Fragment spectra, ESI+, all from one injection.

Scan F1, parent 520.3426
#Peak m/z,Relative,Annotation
135.117,0.21,C10H15+
136.076,0.92,C8H10NO+
165.056,0.83,C9H9O3+
182.084,1.00,C9H12NO3+
211.151,0.22,C16H19+
215.181,0.18,C16H23+
225.167,0.19,C17H21+
321.260,0.50,C24H33+ (loss of C9H13NO4)
339.270,0.56,C24H35O+ (loss of C9H11NO3)
340.275,0.17,
Result: The ion is C33H46NO4+. Class: Steroids and steroid derivatives. Elutes at 5.7 min.

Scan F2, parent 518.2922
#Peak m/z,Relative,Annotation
144.009,0.06,
147.118,0.02,C11H15+
150.062,0.06,
319.243,0.04,
337.253,0.08,
397.273,0.30,
398.278,0.07,
484.306,0.03,C27H43NNaO5+ (loss of H2S)
500.281,0.06,C27H43NNaO4S+ (loss of H2O)
518.292,1.00,C27H45NNaO5S+ (precursor)
Result: Neutral formula C27H45NO5S ([M+Na]+); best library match Cys-DCA, SMILES CC(CCC(=O)NC(CS)C(=O)O)C1CCC2C3CCC4CC(O)CCC4(C)C3CC(O)C12C. Elutes at 5.9 min.

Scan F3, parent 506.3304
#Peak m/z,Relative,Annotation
104.051,0.28,C7H6N+
133.032,0.22,C5H9O2S+
150.059,1.00,C5H12NO2S+
217.161,0.16,
229.162,0.19,
239.184,0.18,C15H27S+
321.261,0.51,
339.269,0.73,C24H35O+ (loss of C5H13NO3S)
340.275,0.21,
488.326,0.24,C29H46NO3S+ (loss of H2O)
Result: The ion is C29H48NO4S+. Class: Steroids and steroid derivatives. Elutes at 6.0 min.

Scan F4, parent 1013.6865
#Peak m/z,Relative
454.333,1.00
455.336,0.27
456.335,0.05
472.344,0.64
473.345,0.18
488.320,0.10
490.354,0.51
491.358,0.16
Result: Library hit: Asn-UDCA; C28H46N2O6; [2M+H]+; CC(CCC(=O)NC(CC(N)=O)C(=O)O)C1CCC2C3C(O)CC4CC(O)CCC4(C)C3CCC12C. Elutes at 6.0 min.

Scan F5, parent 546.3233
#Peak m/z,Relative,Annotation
150.058,0.01,
172.042,0.08,
397.274,0.11,
398.277,0.03,
415.284,0.02,
416.284,0.01,
498.321,0.01,C28H45NNaO5+ (loss of CH4S)
528.313,0.06,C29H47NNaO4S+ (loss of H2O)
529.316,0.02,
546.323,1.00,C29H49NNaO5S+ (precursor)
Result: Tentative: Met-DCA (C29H49NO5S, [M+Na]+), CSCCC(NC(=O)CCC(C)C1CCC2C3CCC4CC(O)CCC4(C)C3CC(O)C12C)C(=O)O, or a close isomer. Elutes at 6.1 min.

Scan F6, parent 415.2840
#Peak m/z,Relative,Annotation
107.085,0.03,
135.118,0.04,C10H15+
147.118,0.06,C11H15+
161.135,0.04,
175.152,0.03,
201.166,0.03,C15H21+
221.156,0.03,C14H21O2+ (loss of C10H19NaO2)
357.280,0.13,
358.286,0.06,
415.284,1.00,C24H40NaO4+ (precursor)
Result: The ion is C24H40NaO4+. Class: Steroids and steroid derivatives. Elutes at 6.2 min.

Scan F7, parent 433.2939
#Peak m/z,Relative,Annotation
121.100,0.17,
135.117,0.16,
149.133,0.17,C11H17+
163.148,0.16,
195.139,0.17,C12H19O2+
215.177,0.31,
357.281,1.00,
358.286,0.33,
413.233,0.16,
431.245,0.43,
Result: The ion is C24H42NaO5+. This ion alone may not settle the call. Elutes at 6.2 min.

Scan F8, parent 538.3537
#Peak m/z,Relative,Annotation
120.081,0.78,C8H10N+
166.088,1.00,C9H12NO2+
213.168,0.20,
227.141,0.21,
248.130,0.23,C14H18NO3+
319.243,0.37,C24H31+
337.256,0.70,C24H33O+
338.260,0.21,
502.332,0.51,C33H44NO3+ (loss of 2 H2O)
503.335,0.22,
Result: The ion is C33H48NO5+. Class: Steroids and steroid derivatives. Elutes at 6.2 min.

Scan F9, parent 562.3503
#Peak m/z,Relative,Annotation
188.071,0.11,
189.075,0.01,
397.273,0.12,
398.275,0.02,
415.286,0.02,
416.284,0.01,
544.339,0.06,C33H47NNaO4+ (loss of H2O)
545.346,0.02,
546.349,0.01,
562.351,1.00,C33H49NNaO5+ (precursor)
Result: Phe-DCA, CC(CCC(=O)NC(Cc1ccccc1)C(=O)O)C1CCC2C3CCC4CC(O)CCC4(C)C3CC(O)C12C or a close isomer (C33H49NO5, [M+Na]+). Class: Steroids and steroid derivatives. Elutes at 6.3 min.
Chance of each structure for C33H49NO5 [M+Na]+: 48% Phe-DCA, CC(CCC(=O)NC(Cc1ccccc1)C(=O)O)C1CCC2C3CCC4CC(O)CCC4(C)C3CC(O)C12C; 6% Phenylalanine conjugated chenodeoxycholic acid, CC(CCC(=O)NC(Cc1ccccc1)C(=O)O)C1CCC2C3C(O)CC4CC(O)CCC4(C)C3CCC12C; 4% CC(CCC(=O)NC(Cc1ccccc1)C(=O)O)C1CCC2C3C(O)CC4CCCCC4(C)C3CC(O)C12C (in silico); 42% other

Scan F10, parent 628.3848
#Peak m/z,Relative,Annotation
165.056,0.15,
208.098,0.58,C11H14NO3+
229.161,0.15,C16H21O+
254.105,1.00,C12H16NO5+
255.107,0.14,
321.260,0.30,C24H33+
339.271,0.49,C24H35O+
340.272,0.13,
592.363,0.27,C36H50NO6+ (loss of 2 H2O)
593.365,0.13,
Result: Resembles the [M+H]+ spectrum of Ldopa-dca (CC(CCC(=O)NC(Cc1ccc(O)c(O)c1)C(=O)O)C1CCC2C3CCC4CC(O)CCC4(C)C3CC(O)C12C, m/z 572.3582); the precursor differs by +C3H4O. So [M+H]+ of C36H53NO8. Elutes at 6.4 min.

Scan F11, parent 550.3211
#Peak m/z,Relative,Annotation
135.116,0.12,C10H15+
148.043,0.26,C5H10NO2S+
149.134,0.10,C11H17+
159.118,0.11,C12H15+
211.151,0.15,
225.165,0.14,C17H21+
321.260,0.56,
322.264,0.22,
339.270,1.00,
340.275,0.37,
Result: Precursor ion composition C30H48NO6S+; no structure assigned. Elutes at 6.5 min.

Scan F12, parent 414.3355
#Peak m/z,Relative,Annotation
81.069,0.08,C6H9+
95.086,0.09,C7H11+
109.102,0.08,C8H13+
113.071,0.42,C5H9N2O+
115.086,0.16,C5H11N2O+
119.088,0.05,
141.068,0.05,C6H9N2O2+
159.078,1.00,C6H11N2O3+
160.081,0.06,
239.243,0.07,
Result: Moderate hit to Citrulline-C16:0, CCCCCCCCCCCCCCCC(=O)NC(CCCNC(N)=O)C(=O)O; C22H43N3O4 as [M+H]+. The formula is firmer than the structure. Branching and double-bond position are not determined by this spectrum. Elutes at 6.5 min.

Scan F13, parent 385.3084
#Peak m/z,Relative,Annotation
84.042,0.35,
85.100,0.05,C6H13+
95.085,0.09,C7H11+
101.069,0.09,
129.067,0.20,C5H9N2O2+
130.051,1.00,C5H8NO3+
131.052,0.06,C9H7O+
147.077,0.24,C5H11N2O3+
256.268,0.07,C16H34NO+ (loss of C5H7NO3)
Result: [M+H]+, C21H40N2O4, CCCCCCCCCCCCCCCC(=O)NC(CCC(N)=O)C(=O)O, Gln-C16:0 [level 2] Chain, branch and double-bond positions are not determined. Elutes at 6.5 min.

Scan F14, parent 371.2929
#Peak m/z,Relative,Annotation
87.055,0.36,C3H7N2O+
95.085,0.32,C7H11+
99.007,0.11,C4H3O3+
109.099,0.11,
116.034,0.21,C4H6NO3+
125.131,0.10,
133.061,1.00,C4H9N2O3+
256.269,0.22,
258.279,0.12,
354.263,0.13,C20H36NO4+ (loss of NH3)
Result: Level 3: C20H38N2O4 | [M+H]+ | CCCCCCCCCCCCCCCC(=O)NC(CC(N)=O)C(=O)O or isomer Chain isomers are possible. Elutes at 6.6 min.

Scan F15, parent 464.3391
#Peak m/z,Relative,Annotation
135.044,0.18,C8H7O2+
139.041,0.12,C7H7O3+
152.072,1.00,C8H10NO2+
153.075,0.07,
181.051,0.30,C9H9O4+
182.055,0.08,
198.077,0.36,C9H12NO4+
199.082,0.05,
225.043,0.05,
299.066,0.05,
Result: Ion C27H46NO5+, likely [M+H]+ of C27H45NO5; structure open. Class: Carboxylic acids and derivatives. Elutes at 6.9 min.
Chance of each structure for C27H45NO5 [M+H]+: 14% 3-(3,4-dihydroxyphenyl)-2-(octadecanoylamino)propanoic acid, CCCCCCCCCCCCCCCCCC(=O)NC(Cc1ccc(O)c(O)c1)C(=O)O (in silico); 86% other

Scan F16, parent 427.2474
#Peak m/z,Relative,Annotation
133.103,0.06,C10H13+
167.107,0.49,
168.109,0.11,
171.007,0.09,
189.018,0.49,
301.140,0.27,C16H22NaO4+ (loss of C8H14O)
302.149,0.08,
315.123,0.78,C16H20NaO5+ (loss of C8H16)
316.125,0.14,
427.245,1.00,C24H36NaO5+ (precursor)
Result: Ion C24H36NaO5+, likely [M+Na]+ of C24H36O5; structure open. Class: Benzene and substituted derivatives. Elutes at 6.9 min.
Chance of each structure for C24H36O5 [M+Na]+: 8% CCCCC(CC)COC(=O)c1ccccc1C(=O)OCC(CC)CCC(C)=O (in silico); 5% 2-O-octanoyl 1-O-octyl benzene-1,2-dicarboxylate, CCCCCCCCOC(=O)c1ccccc1C(=O)OC(=O)CCCCCCC; 87% other

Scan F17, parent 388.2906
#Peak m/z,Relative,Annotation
81.069,0.07,C6H9+
95.084,0.13,C7H11+
102.056,0.25,C4H8NO2+
104.052,1.00,
133.032,0.83,C5H9O2S+
150.060,0.56,C5H12NO2S+
151.065,0.07,
294.281,0.12,C19H36NO+ (loss of C2H6O2S)
340.287,0.25,C20H38NO3+ (loss of CH4S)
341.287,0.06,
Result: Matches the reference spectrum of Met-C16:0. Formula C21H41NO3S, ion [M+H]+, structure CCCCCCCCCCCCCCCC(=O)NC(CCSC)C(=O)O. Branching and double-bond position are not determined by this spectrum. Elutes at 6.9 min.

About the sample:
Mass spectrometer: maXis
This injection: method: maXis Q-ToF LC-MS/MS; material: synthetic conjugated bile acid mixture (bile acids CA, CDCA, DCA, HDCA, UDCA, muricholic acids with amino acids); run type: standard
Project: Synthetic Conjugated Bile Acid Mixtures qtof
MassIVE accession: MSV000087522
